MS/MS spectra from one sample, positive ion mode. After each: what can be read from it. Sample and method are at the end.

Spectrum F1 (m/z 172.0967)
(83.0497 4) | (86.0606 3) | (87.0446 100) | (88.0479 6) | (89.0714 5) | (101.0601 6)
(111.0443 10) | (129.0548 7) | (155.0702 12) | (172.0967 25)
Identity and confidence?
Ion formula C8H14NO3+; adduct and structure open. Estimated probability 0.99. RT = 181 s.
Fragment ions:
- m/z 172.0967 C8H14NO3+ (precursor)
- m/z 155.0702 C8H11O3+ (loss of NH3)
- m/z 129.0548 C6H9O3+ (loss of C2H5N)
- m/z 111.0443 C6H7O2+ (loss of C2H7NO)
- m/z 101.0601 C5H9O2+ (loss of C3H5NO)
- m/z 87.0446 C4H7O2+ (loss of C4H7NO)
- m/z 83.0497 C5H7O+ (loss of C3H7NO2)

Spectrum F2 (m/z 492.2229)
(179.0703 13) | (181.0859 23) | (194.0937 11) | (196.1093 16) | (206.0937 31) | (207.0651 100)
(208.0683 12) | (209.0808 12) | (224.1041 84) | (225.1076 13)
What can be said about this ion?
C25H34NO9+; most likely C25H30O9 as [M+NH4]+. No structure assigned. Estimated probability 0.97. RT = 183 s.
Possible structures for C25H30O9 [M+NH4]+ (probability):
- COc1cc(C(OC(C)=O)C(C)Oc2c(OC)cc(C=CC=O)cc2OC)cc(OC)c1OC (in silico): 19%
- none of these: 81%
Fragment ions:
- m/z 224.1041 C12H16O4+•
- m/z 209.0808 C11H13O4+
- m/z 207.0651 C11H11O4+
- m/z 206.0937 C12H14O3+•
- m/z 196.1093 C11H16O3+•
- m/z 194.0937 C11H14O3+•
- m/z 181.0859 C10H13O3+
- m/z 179.0703 C10H11O3+

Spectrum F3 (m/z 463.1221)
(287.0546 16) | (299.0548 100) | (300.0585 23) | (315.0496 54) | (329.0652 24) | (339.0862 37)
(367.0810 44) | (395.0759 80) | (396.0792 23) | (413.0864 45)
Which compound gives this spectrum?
Ion formula C22H23O11+; adduct and structure open. Estimated probability 0.99. RT = 183 s.
Fragment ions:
- m/z 413.0864 C21H17O9+ (loss of CH6O2)
- m/z 395.0759 C21H15O8+ (loss of CH8O3)
- m/z 367.0810 C20H15O7+ (loss of C2H8O4)
- m/z 339.0862 C19H15O6+
- m/z 329.0652 C17H13O7+
- m/z 315.0496 C16H11O7+
- m/z 299.0548 C16H11O6+
- m/z 287.0546 C15H11O6+

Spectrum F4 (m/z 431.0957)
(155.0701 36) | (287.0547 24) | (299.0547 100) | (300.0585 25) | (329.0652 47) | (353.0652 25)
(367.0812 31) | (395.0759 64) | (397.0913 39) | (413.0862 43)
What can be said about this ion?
Ion formula C21H19O10+; adduct and structure open. Likely class: Flavonoids. Estimated probability 0.99. RT = 184 s.
Fragment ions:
- m/z 413.0862 C21H17O9+ (loss of H2O)
- m/z 395.0759 C21H15O8+ (loss of 2 H2O)
- m/z 367.0812 C20H15O7+ (loss of CH2O2 + H2O)
- m/z 353.0652 C19H13O7+ (loss of C2H6O3)
- m/z 329.0652 C17H13O7+
- m/z 299.0547 C16H11O6+
- m/z 287.0547 C15H11O6+
- m/z 155.0701 C8H11O3+

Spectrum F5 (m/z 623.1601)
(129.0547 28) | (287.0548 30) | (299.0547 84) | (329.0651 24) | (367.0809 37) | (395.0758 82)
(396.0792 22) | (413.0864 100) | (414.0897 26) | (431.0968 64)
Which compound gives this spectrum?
C28H31O16+; most likely C28H30O16 as [M+H]+. No structure assigned. Estimated probability 0.96. RT = 184 s.
Fragment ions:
- m/z 431.0968 C21H19O10+
- m/z 413.0864 C21H17O9+
- m/z 395.0758 C21H15O8+
- m/z 367.0809 C20H15O7+
- m/z 329.0651 C17H13O7+
- m/z 299.0547 C16H11O6+
- m/z 287.0548 C15H11O6+
- m/z 129.0547 C6H9O3+

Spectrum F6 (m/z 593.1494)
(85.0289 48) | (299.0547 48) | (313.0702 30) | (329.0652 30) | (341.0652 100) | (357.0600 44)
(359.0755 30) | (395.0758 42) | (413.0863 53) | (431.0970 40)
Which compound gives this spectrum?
C27H29O15+; most likely C27H28O15 as [M+H]+. No structure assigned. Likely class: Flavonoids. Estimated probability 0.97. RT = 185 s.
Fragment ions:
- m/z 431.0970 C21H19O10+
- m/z 413.0863 C21H17O9+
- m/z 395.0758 C21H15O8+
- m/z 359.0755 C18H15O8+
- m/z 357.0600 C18H13O8+
- m/z 341.0652 C18H13O7+
- m/z 329.0652 C17H13O7+
- m/z 313.0702 C17H13O6+
- m/z 299.0547 C16H11O6+
- m/z 85.0289 C4H5O2+

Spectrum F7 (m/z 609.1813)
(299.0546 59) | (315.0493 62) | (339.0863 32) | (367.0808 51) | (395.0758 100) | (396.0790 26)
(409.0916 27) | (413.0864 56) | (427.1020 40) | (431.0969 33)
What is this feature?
Level 3: C28H32O15 | [M+H]+ | Diosmin or isomer | OC1C(O)C(C)OC(OCC2OC(Oc3cc(O)c4c(=O)cc(-c5ccc(OC)c(O)c5)oc4c3)C(O)C(O)C2O)C1O. Compound class: Phenylpropanoids and polyketides / Flavonoids. RT = 186 s.
Fragment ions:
- m/z 431.0969 C21H19O10+
- m/z 413.0864 C21H17O9+
- m/z 367.0808 C20H15O7+
- m/z 339.0863 C19H15O6+

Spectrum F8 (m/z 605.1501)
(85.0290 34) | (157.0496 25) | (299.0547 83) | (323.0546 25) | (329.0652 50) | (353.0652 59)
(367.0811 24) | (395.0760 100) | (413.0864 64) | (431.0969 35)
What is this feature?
C28H29O15+; most likely C28H28O15 as [M+H]+. No structure assigned. Likely class: Flavonoids. Estimated probability 0.78. RT = 186 s.
Fragment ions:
- m/z 431.0969 C21H19O10+
- m/z 413.0864 C21H17O9+
- m/z 395.0760 C21H15O8+
- m/z 367.0811 C20H15O7+
- m/z 353.0652 C19H13O7+
- m/z 329.0652 C17H13O7+
- m/z 323.0546 C18H11O6+
- m/z 299.0547 C16H11O6+
- m/z 157.0496 C7H9O4+
- m/z 85.0290 C4H5O2+

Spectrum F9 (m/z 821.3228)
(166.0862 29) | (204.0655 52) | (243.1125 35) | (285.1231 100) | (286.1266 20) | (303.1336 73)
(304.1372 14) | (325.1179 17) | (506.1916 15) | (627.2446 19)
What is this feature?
C41H49N4O14+; most likely C41H48N4O14 as [M+H]+. No structure assigned. Likely class: Tetrapyrroles and derivatives. Estimated probability 0.92. RT = 187 s.
Possible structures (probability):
- COC(=O)C1C(=O)c2c([nH]c(Cc3[nH]c(C=O)c(C)c3CCOC3OC(CO)C(O)C(O)C3O)c2C)C1c1[nH]c(C=C2NC(=O)C(C3CO3)=C2C)c(C)c1CCC(=O)O as [M+H]+ (in silico): 10%
- Ep-PxB-2, COC(=O)C1C(=O)c2c([nH]c(Cc3[nH]c(C=O)c(C)c3CCOC3OC(CO)C(O)C(O)C3O)c2C)C1c1[nH]c(C=C2NC(=O)C(C(O)CO)=C2C)c(C)c1CCC(=O)O as [M+H-H2O]+: 4%
- COC(=O)C1C(=O)c2c([nH]c(Cc3[nH]c(C=O)c(C)c3CCOC3OC(CO)C=C(O)C3O)c2C)C1c1[nH]c(C=C2NC(=O)C(C(O)CO)=C2C)c(C)c1CCC(=O)O as [M+H]+ (in silico): 3%
- none of these: 83%
Fragment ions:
- m/z 506.1916 C27H28N3O7+
- m/z 325.1179 C18H17N2O4+
- m/z 303.1336 C16H19N2O4+
- m/z 285.1231 C16H17N2O3+
- m/z 243.1125 C14H15N2O2+
- m/z 204.0655 C11H10NO3+
- m/z 166.0862 C9H12NO2+

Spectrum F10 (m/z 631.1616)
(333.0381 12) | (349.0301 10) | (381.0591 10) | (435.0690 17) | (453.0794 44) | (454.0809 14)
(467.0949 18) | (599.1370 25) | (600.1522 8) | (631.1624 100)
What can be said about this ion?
C28H32NaO15+; most likely C28H32O15 as [M+Na]+. No structure assigned. Estimated probability 0.95. RT = 187 s.
Fragment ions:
- m/z 631.1624 C28H32NaO15+ (precursor)
- m/z 599.1370 C27H28NaO14+ (loss of CH4O)
- m/z 467.0949 C22H20NaO10+
- m/z 453.0794 C21H18NaO10+
- m/z 435.0690 C21H16NaO9+
- m/z 381.0591 C18H14NaO8+
- m/z 333.0381 C17H10NaO6+

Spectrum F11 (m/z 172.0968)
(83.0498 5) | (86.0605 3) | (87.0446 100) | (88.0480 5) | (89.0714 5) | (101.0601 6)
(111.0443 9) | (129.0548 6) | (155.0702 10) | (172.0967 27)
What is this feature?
Ion formula C8H14NO3+; adduct and structure open. Estimated probability 0.99. RT = 190 s.
Fragment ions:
- m/z 172.0967 C8H14NO3+ (precursor)
- m/z 155.0702 C8H11O3+ (loss of NH3)
- m/z 129.0548 C6H9O3+ (loss of C2H5N)
- m/z 111.0443 C6H7O2+ (loss of C2H7NO)
- m/z 101.0601 C5H9O2+ (loss of C3H5NO)
- m/z 87.0446 C4H7O2+ (loss of C4H7NO)
- m/z 83.0498 C5H7O+ (loss of C3H7NO2)

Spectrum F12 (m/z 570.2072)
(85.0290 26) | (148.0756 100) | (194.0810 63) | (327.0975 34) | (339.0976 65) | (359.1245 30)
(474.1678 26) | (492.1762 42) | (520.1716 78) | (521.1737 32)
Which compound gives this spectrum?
Ion C27H27F3N7O4+; neutral C27H26F3N7O4, RDBE 17; structure open. RT = 190 s.
Fragment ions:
- m/z 520.1716 C26H21F3N7O2+ (loss of CH6O2)
- m/z 148.0756 C9H10NO+
- m/z 85.0290 C4H5O2+

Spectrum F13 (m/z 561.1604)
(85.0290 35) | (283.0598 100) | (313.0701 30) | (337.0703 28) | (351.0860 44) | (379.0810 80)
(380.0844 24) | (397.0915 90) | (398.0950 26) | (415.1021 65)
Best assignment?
cassiaoccidentalin A, CC1OC(c2c(O)cc3oc(-c4ccc(O)cc4)cc(=O)c3c2O)C(OC2OC(C)C(O)C(O)C2O)C(=O)C1O or a close isomer (C27H28O13, [M+H]+). Likely class: Flavonoids. Estimated probability 0.92. RT = 190 s.
Possible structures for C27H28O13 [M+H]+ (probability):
- cassiaoccidentalin A, CC1OC(c2c(O)cc3oc(-c4ccc(O)cc4)cc(=O)c3c2O)C(OC2OC(C)C(O)C(O)C2O)C(=O)C1O: 17%
- CC1OC(c2c(O)cc(O)c3c(=O)cc(-c4ccc(O)cc4)oc23)C(OC2OC(C)C(O)C(O)C2O)C(=O)C1O: 4%
- none of these: 79%
Fragment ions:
- m/z 415.1021 C21H19O9+
- m/z 397.0915 C21H17O8+
- m/z 379.0810 C21H15O7+
- m/z 351.0860 C20H15O6+
- m/z 337.0703 C19H13O6+
- m/z 313.0701 C17H13O6+
- m/z 283.0598 C16H11O5+
- m/z 85.0290 C4H5O2+

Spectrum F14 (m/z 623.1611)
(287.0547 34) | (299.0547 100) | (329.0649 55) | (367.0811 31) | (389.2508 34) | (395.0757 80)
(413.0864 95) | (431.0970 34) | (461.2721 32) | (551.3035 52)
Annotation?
C28H31O16+; most likely C28H30O16 as [M+H]+. No structure assigned. Estimated probability 0.93. RT = 190 s.
Fragment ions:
- m/z 431.0970 C21H19O10+
- m/z 413.0864 C21H17O9+
- m/z 395.0757 C21H15O8+
- m/z 367.0811 C20H15O7+
- m/z 329.0649 C17H13O7+
- m/z 299.0547 C16H11O6+
- m/z 287.0547 C15H11O6+

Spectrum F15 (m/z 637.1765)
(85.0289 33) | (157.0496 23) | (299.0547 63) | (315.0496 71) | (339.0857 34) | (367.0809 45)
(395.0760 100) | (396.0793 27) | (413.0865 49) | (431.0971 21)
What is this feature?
C29H33O16+; most likely C29H32O16 as [M+H]+. No structure assigned. Estimated probability 0.99. RT = 191 s.
Fragment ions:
- m/z 431.0971 C21H19O10+
- m/z 413.0865 C21H17O9+
- m/z 395.0760 C21H15O8+
- m/z 367.0809 C20H15O7+
- m/z 339.0857 C19H15O6+
- m/z 315.0496 C16H11O7+
- m/z 299.0547 C16H11O6+
- m/z 157.0496 C7H9O4+
- m/z 85.0289 C4H5O2+

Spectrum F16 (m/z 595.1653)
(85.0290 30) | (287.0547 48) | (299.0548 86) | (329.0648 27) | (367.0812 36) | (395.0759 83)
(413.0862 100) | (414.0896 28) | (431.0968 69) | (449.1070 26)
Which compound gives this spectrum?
Ion formula C27H31O15+; adduct and structure open. Estimated probability 1.00. RT = 191 s.
Fragment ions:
- m/z 449.1070 C21H21O11+
- m/z 431.0968 C21H19O10+
- m/z 413.0862 C21H17O9+
- m/z 367.0812 C20H15O7+
- m/z 329.0648 C17H13O7+
- m/z 299.0548 C16H11O6+
- m/z 287.0547 C15H11O6+
- m/z 85.0290 C4H5O2+

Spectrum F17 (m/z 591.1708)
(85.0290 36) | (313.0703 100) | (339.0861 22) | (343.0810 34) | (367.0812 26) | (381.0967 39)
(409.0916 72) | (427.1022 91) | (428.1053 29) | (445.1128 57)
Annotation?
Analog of Cassiaoccidentalin A (CC1OC(c2c(O)cc3oc(-c4ccc(O)cc4)cc(=O)c3c2O)C(OC2OC(C)C(O)C(O)C2O)C(=O)C1O); mass difference +30.0106, +CH2O. (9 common, 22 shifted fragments) So [M+H]+ of C28H30O14. The scaffold is a hypothesis. RT = 192 s.
Fragment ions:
- m/z 445.1128 C22H21O10+
- m/z 427.1022 C22H19O9+
- m/z 409.0916 C22H17O8+
- m/z 381.0967 C21H17O7+
- m/z 367.0812 C20H15O7+
- m/z 343.0810 C18H15O7+
- m/z 339.0861 C19H15O6+
- m/z 313.0703 C17H13O6+
- m/z 85.0290 C4H5O2+

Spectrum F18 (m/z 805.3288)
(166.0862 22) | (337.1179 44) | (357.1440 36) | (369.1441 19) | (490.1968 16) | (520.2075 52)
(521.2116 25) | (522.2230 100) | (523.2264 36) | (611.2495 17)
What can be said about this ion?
C41H49N4O13+; most likely C41H48N4O13 as [M+H]+. No structure assigned. Likely class: Tetrapyrroles and derivatives. Estimated probability 0.90. RT = 192 s.
Fragment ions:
- m/z 522.2230 C28H32N3O7+
- m/z 520.2075 C28H30N3O7+
- m/z 490.1968 C27H28N3O6+
- m/z 369.1441 C20H21N2O5+
- m/z 357.1440 C19H21N2O5+
- m/z 337.1179 C19H17N2O4+
- m/z 166.0862 C9H12NO2+

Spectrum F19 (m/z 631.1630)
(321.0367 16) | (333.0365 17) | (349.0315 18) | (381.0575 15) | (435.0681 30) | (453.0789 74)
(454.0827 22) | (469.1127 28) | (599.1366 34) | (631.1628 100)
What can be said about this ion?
C28H32NaO15+; most likely C28H32O15 as [M+Na]+. No structure assigned. Estimated probability 0.99. RT = 193 s.
Fragment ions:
- m/z 631.1628 C28H32NaO15+ (precursor)
- m/z 599.1366 C27H28NaO14+ (loss of CH4O)
- m/z 453.0789 C21H18NaO10+
- m/z 435.0681 C21H16NaO9+
- m/z 381.0575 C18H14NaO8+
- m/z 349.0315 C17H10NaO7+
- m/z 333.0365 C17H10NaO6+
- m/z 321.0367 C16H10NaO6+

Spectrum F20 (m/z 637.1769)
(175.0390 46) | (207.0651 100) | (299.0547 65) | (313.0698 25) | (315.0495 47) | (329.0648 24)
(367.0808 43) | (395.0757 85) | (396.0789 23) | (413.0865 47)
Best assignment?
C29H33O16+; most likely C29H32O16 as [M+H]+. No structure assigned. Estimated probability 0.97. RT = 197 s.
Fragment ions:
- m/z 413.0865 C21H17O9+
- m/z 395.0757 C21H15O8+
- m/z 367.0808 C20H15O7+
- m/z 329.0648 C17H13O7+
- m/z 315.0495 C16H11O7+
- m/z 313.0698 C17H13O6+
- m/z 299.0547 C16H11O6+
- m/z 207.0651 C11H11O4+
- m/z 175.0390 C10H7O3+

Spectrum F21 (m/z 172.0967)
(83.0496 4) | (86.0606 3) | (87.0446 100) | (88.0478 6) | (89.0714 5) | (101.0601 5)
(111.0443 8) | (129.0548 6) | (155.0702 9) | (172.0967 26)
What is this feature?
Ion formula C8H14NO3+; adduct and structure open. Estimated probability 0.99. RT = 200 s.
Fragment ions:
- m/z 172.0967 C8H14NO3+ (precursor)
- m/z 155.0702 C8H11O3+ (loss of NH3)
- m/z 129.0548 C6H9O3+ (loss of C2H5N)
- m/z 111.0443 C6H7O2+ (loss of C2H7NO)
- m/z 101.0601 C5H9O2+ (loss of C3H5NO)
- m/z 87.0446 C4H7O2+ (loss of C4H7NO)
- m/z 83.0496 C5H7O+ (loss of C3H7NO2)

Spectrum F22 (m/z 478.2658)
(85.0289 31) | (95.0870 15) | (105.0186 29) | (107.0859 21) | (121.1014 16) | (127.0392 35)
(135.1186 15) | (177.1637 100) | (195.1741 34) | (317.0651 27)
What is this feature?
C22H40NO10+; most likely C22H36O10 as [M+NH4]+. No structure assigned. Estimated probability 0.96. RT = 200 s.
Fragment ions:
- m/z 195.1741 C13H23O+
- m/z 177.1637 C13H21+
- m/z 127.0392 C6H7O3+
- m/z 121.1014 C9H13+
- m/z 107.0859 C8H11+
- m/z 105.0186 C3H5O4+
- m/z 85.0289 C4H5O2+

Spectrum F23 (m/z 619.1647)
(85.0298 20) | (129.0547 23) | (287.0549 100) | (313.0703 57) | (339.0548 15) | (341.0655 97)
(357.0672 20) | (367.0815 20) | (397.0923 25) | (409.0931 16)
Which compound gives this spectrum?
Ion formula probably C29H31O15+. Likely class: Flavonoids. Estimated probability 0.81. RT = 201 s.
Fragment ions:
- m/z 409.0931 C22H17O8+
- m/z 397.0923 C21H17O8+
- m/z 367.0815 C20H15O7+
- m/z 357.0672 C11H17O13+
- m/z 341.0655 C18H13O7+
- m/z 339.0548 C11H15O12+
- m/z 313.0703 C17H13O6+
- m/z 287.0549 C15H11O6+
- m/z 129.0547 C6H9O3+

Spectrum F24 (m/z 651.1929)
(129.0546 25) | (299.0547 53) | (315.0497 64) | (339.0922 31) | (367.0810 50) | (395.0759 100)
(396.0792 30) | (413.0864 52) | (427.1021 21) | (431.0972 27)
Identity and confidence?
C30H35O16+; most likely C30H34O16 as [M+H]+. No structure assigned. Likely class: Flavonoids. Estimated probability 0.98. RT = 201 s.
Fragment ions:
- m/z 431.0972 C21H19O10+
- m/z 427.1021 C22H19O9+
- m/z 413.0864 C21H17O9+
- m/z 395.0759 C21H15O8+
- m/z 367.0810 C20H15O7+
- m/z 339.0922 C12H19O11+
- m/z 315.0497 C16H11O7+
- m/z 299.0547 C16H11O6+
- m/z 129.0546 C6H9O3+

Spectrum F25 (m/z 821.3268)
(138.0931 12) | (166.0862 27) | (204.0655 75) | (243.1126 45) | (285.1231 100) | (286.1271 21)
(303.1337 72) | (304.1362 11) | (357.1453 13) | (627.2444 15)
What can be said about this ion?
C41H49N4O14+; most likely C41H48N4O14 as [M+H]+. No structure assigned. Likely class: Tetrapyrroles and derivatives. Estimated probability 0.92. RT = 203 s.
Possible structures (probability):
- COC(=O)C1C(=O)c2c([nH]c(Cc3[nH]c(C=O)c(C)c3CCOC3OC(CO)C(O)C(O)C3O)c2C)C1c1[nH]c(C=C2NC(=O)C(C3CO3)=C2C)c(C)c1CCC(=O)O as [M+H]+ (in silico): 10%
- Ep-PxB-2, COC(=O)C1C(=O)c2c([nH]c(Cc3[nH]c(C=O)c(C)c3CCOC3OC(CO)C(O)C(O)C3O)c2C)C1c1[nH]c(C=C2NC(=O)C(C(O)CO)=C2C)c(C)c1CCC(=O)O as [M+H-H2O]+: 4%
- COC(=O)C1C(=O)c2c([nH]c(Cc3[nH]c(C=O)c(C)c3CCOC3OC(CO)C=C(O)C3O)c2C)C1c1[nH]c(C=C2NC(=O)C(C(O)CO)=C2C)c(C)c1CCC(=O)O as [M+H]+ (in silico): 3%
- none of these: 83%
Fragment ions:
- m/z 357.1453 C19H21N2O5+
- m/z 303.1337 C16H19N2O4+
- m/z 285.1231 C16H17N2O3+
- m/z 243.1126 C14H15N2O2+
- m/z 204.0655 C11H10NO3+
- m/z 166.0862 C9H12NO2+

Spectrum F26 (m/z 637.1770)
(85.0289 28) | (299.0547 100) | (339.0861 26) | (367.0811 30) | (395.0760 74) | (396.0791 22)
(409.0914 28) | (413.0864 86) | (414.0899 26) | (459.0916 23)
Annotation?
C29H33O16+; most likely C29H32O16 as [M+H]+. No structure assigned. Estimated probability 0.99. RT = 203 s.
Fragment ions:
- m/z 459.0916 C22H19O11+
- m/z 413.0864 C21H17O9+
- m/z 409.0914 C22H17O8+
- m/z 395.0760 C21H15O8+
- m/z 367.0811 C20H15O7+
- m/z 339.0861 C19H15O6+
- m/z 299.0547 C16H11O6+
- m/z 85.0289 C4H5O2+

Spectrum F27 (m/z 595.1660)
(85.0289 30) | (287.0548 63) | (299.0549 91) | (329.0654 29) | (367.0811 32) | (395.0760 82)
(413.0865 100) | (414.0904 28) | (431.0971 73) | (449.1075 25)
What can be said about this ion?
Ion formula C27H31O15+; adduct and structure open. Estimated probability 1.00. RT = 204 s.
Fragment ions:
- m/z 449.1075 C21H21O11+
- m/z 431.0971 C21H19O10+
- m/z 413.0865 C21H17O9+
- m/z 367.0811 C20H15O7+
- m/z 329.0654 C17H13O7+
- m/z 299.0549 C16H11O6+
- m/z 287.0548 C15H11O6+
- m/z 85.0289 C4H5O2+

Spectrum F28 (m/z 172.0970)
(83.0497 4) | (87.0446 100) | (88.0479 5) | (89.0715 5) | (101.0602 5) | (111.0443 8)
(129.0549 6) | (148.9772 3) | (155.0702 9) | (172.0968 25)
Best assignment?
Ion formula C8H14NO3+; adduct and structure open. Estimated probability 0.99. RT = 206 s.
Fragment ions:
- m/z 172.0968 C8H14NO3+ (precursor)
- m/z 155.0702 C8H11O3+ (loss of NH3)
- m/z 129.0549 C6H9O3+ (loss of C2H5N)
- m/z 111.0443 C6H7O2+ (loss of C2H7NO)
- m/z 101.0602 C5H9O2+ (loss of C3H5NO)
- m/z 87.0446 C4H7O2+ (loss of C4H7NO)

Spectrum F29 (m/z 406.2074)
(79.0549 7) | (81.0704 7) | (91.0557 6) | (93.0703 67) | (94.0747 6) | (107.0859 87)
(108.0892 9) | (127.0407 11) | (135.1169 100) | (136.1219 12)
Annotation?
C18H32NO9+; most likely C18H28O9 as [M+NH4]+. No structure assigned. Estimated probability 0.91. RT = 209 s.
Fragment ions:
- m/z 135.1169 C10H15+
- m/z 107.0859 C8H11+
- m/z 93.0703 C7H9+
- m/z 81.0704 C6H9+
- m/z 79.0549 C6H7+

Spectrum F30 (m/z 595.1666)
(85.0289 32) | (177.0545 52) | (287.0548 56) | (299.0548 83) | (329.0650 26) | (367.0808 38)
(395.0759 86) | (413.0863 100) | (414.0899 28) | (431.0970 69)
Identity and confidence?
Ion formula C27H31O15+; adduct and structure open. Estimated probability 1.00. RT = 212 s.
Fragment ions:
- m/z 431.0970 C21H19O10+
- m/z 413.0863 C21H17O9+
- m/z 367.0808 C20H15O7+
- m/z 329.0650 C17H13O7+
- m/z 299.0548 C16H11O6+
- m/z 287.0548 C15H11O6+
- m/z 177.0545 C10H9O3+
- m/z 85.0289 C4H5O2+

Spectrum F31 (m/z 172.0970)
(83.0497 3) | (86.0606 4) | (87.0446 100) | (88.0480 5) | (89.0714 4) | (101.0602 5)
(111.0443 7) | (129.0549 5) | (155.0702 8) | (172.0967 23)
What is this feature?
Ion formula C8H14NO3+; adduct and structure open. Estimated probability 0.99. RT = 213 s.
Fragment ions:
- m/z 172.0967 C8H14NO3+ (precursor)
- m/z 155.0702 C8H11O3+ (loss of NH3)
- m/z 129.0549 C6H9O3+ (loss of C2H5N)
- m/z 111.0443 C6H7O2+ (loss of C2H7NO)
- m/z 101.0602 C5H9O2+ (loss of C3H5NO)
- m/z 87.0446 C4H7O2+ (loss of C4H7NO)

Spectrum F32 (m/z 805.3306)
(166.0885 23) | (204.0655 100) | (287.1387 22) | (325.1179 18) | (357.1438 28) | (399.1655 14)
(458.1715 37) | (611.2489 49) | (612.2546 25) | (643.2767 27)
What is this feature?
[M+H]+ of C41H48N4O13. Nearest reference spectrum Ep-PxB-5, c1(CCOC2OC(CO)C(O)C(O)C2O)c(Cc2[nH]c3c(c2C)C(=O)C(C(=O)OC)C3c2[nH]c(C=C3NC(=O)C(C=C)=C3C)c(C)c2CCC(=O)O)[nH]c(C=O)c1C; the fit is partial, so an isomer is as likely. RT = 213 s.
Fragment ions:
- m/z 458.1715 C26H24N3O5+
- m/z 357.1438 C19H21N2O5+
- m/z 325.1179 C18H17N2O4+
- m/z 287.1387 C16H19N2O3+
- m/z 204.0655 C11H10NO3+

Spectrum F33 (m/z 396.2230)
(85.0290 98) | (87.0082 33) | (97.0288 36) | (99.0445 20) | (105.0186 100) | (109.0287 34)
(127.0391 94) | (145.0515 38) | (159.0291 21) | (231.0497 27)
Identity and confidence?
C17H34NO9+; most likely C17H30O9 as [M+NH4]+. No structure assigned. Likely class: Fatty Acyls. Estimated probability 0.99. RT = 214 s.
Possible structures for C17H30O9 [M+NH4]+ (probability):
- CCCCCCCCOC1OC(COC(=O)CC(=O)O)C(O)C(O)C1O (in silico): 17%
- none of these: 83%
Fragment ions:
- m/z 159.0291 C6H7O5+
- m/z 127.0391 C6H7O3+
- m/z 109.0287 C6H5O2+
- m/z 105.0186 C3H5O4+
- m/z 99.0445 C5H7O2+
- m/z 97.0288 C5H5O2+
- m/z 87.0082 C3H3O3+
- m/z 85.0290 C4H5O2+

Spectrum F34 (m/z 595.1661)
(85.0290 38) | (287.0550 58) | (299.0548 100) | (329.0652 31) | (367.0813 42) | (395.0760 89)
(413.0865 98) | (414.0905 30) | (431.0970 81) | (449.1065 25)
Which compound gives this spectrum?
Ion formula C27H31O15+; adduct and structure open. Estimated probability 1.00. RT = 218 s.
Fragment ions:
- m/z 449.1065 C21H21O11+
- m/z 431.0970 C21H19O10+
- m/z 413.0865 C21H17O9+
- m/z 367.0813 C20H15O7+
- m/z 329.0652 C17H13O7+
- m/z 299.0548 C16H11O6+
- m/z 287.0550 C15H11O6+
- m/z 85.0290 C4H5O2+

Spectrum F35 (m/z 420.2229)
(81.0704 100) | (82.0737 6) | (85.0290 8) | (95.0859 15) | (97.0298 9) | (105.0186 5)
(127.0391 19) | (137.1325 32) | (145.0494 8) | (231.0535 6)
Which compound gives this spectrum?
C19H34NO9+; most likely C19H30O9 as [M+NH4]+. No structure assigned. Estimated probability 0.98. RT = 223 s.
Possible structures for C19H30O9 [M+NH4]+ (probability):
- C=CC(C)(CCC=C(C)C)OC1OC(COC(=O)CC(=O)O)C(O)C(O)C1O: 44%
- CC(C)=CCCC(C)=CCOC1OC(COC(=O)CC(=O)O)C(O)C(O)C1O: 33%
- none of these: 23%
Fragment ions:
- m/z 145.0494 C6H9O4+
- m/z 137.1325 C10H17+
- m/z 127.0391 C6H7O3+
- m/z 105.0186 C3H5O4+
- m/z 95.0859 C7H11+
- m/z 85.0290 C4H5O2+
- m/z 81.0704 C6H9+

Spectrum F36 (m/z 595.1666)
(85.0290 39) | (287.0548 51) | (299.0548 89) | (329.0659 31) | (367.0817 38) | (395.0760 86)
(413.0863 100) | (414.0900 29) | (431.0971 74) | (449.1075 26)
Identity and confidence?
Ion formula C27H31O15+; adduct and structure open. Estimated probability 1.00. RT = 224 s.
Fragment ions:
- m/z 449.1075 C21H21O11+
- m/z 431.0971 C21H19O10+
- m/z 413.0863 C21H17O9+
- m/z 367.0817 C20H15O7+
- m/z 329.0659 C17H13O7+
- m/z 299.0548 C16H11O6+
- m/z 287.0548 C15H11O6+
- m/z 85.0290 C4H5O2+

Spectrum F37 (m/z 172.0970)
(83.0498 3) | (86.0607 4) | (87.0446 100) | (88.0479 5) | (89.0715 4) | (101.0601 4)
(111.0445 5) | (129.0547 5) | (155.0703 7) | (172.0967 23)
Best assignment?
Ion formula C8H14NO3+; adduct and structure open. Estimated probability 0.99. RT = 225 s.
Fragment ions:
- m/z 172.0967 C8H14NO3+ (precursor)
- m/z 155.0703 C8H11O3+ (loss of NH3)
- m/z 129.0547 C6H9O3+ (loss of C2H5N)
- m/z 111.0445 C6H7O2+ (loss of C2H7NO)
- m/z 87.0446 C4H7O2+ (loss of C4H7NO)

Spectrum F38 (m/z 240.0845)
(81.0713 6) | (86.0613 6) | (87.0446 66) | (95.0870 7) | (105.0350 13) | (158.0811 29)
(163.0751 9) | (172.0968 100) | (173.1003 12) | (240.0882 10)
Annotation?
C9H15NNaO5+; most likely C9H15NO5 as [M+Na]+. No structure assigned. Likely class: Carboxylic acids and derivatives. This ion alone may not settle the call. Estimated probability 0.92. RT = 227 s.
Fragment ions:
- m/z 172.0968 C8H14NO3+ (loss of CHNaO2)
- m/z 158.0811 C7H12NO3+ (loss of C2H3NaO2)
- m/z 87.0446 C4H7O2+

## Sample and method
Organism: Zea mays
Mass spectrometer: Q-Exactive
Method: Q-Exactive LC-MS/MS
Health: healthy
Data set: 3D-Maize I
Tags: Maize, Metabolomics, LC-MS/MS
